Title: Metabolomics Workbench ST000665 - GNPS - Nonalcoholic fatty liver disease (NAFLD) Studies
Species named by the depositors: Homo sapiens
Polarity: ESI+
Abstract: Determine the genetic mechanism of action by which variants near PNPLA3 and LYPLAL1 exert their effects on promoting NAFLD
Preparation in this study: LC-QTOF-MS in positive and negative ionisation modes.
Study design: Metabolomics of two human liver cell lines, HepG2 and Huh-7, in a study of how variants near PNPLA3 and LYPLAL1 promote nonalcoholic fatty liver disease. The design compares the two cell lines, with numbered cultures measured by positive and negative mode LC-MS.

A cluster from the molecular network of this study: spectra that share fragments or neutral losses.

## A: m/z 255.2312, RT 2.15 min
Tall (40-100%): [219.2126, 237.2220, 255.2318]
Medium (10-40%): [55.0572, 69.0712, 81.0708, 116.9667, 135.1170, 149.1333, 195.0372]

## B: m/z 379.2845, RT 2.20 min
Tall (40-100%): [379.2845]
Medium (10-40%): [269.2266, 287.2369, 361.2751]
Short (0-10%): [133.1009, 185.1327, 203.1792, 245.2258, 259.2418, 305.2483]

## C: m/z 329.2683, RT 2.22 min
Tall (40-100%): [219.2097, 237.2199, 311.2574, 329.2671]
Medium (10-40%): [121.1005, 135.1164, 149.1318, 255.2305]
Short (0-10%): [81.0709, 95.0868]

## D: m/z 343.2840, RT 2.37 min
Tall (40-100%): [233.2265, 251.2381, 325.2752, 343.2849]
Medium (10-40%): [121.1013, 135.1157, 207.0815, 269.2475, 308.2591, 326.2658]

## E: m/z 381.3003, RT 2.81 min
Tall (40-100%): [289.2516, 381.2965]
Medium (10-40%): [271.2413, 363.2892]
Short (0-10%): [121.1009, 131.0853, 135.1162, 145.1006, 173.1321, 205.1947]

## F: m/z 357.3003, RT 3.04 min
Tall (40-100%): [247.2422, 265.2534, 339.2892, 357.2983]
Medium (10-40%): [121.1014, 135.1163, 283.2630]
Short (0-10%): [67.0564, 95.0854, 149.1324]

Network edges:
F = C +C2H4 (28.0320)
E = F +C2 (24.0000)
F = D +CH2 (14.0163)
B = C +C4H2 (50.0162)
C = A +C3H6O2 (74.0371)

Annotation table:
F: Lipid MG 18:1 (C21H40O4, [M+H]+), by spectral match. Double-bond position and branching are not determined.
C: Ion formula C19H37O4+; adduct and structure open. Likely class: Glycerolipids.
E: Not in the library, but it fragments like MG 18:2 offset by +26.0157 = +C2H2. Formula C23H40O4, [M+H]+. Reads as C2H2 more (two carbons and a double bond). Treat the relationship as a lead only.
D: Ion formula C20H39O4+; adduct and structure open.
B: Ion formula C23H39O4+; adduct and structure open. Likely class: Glycerolipids.
A: Ion formula C16H31O2+; adduct and structure open.
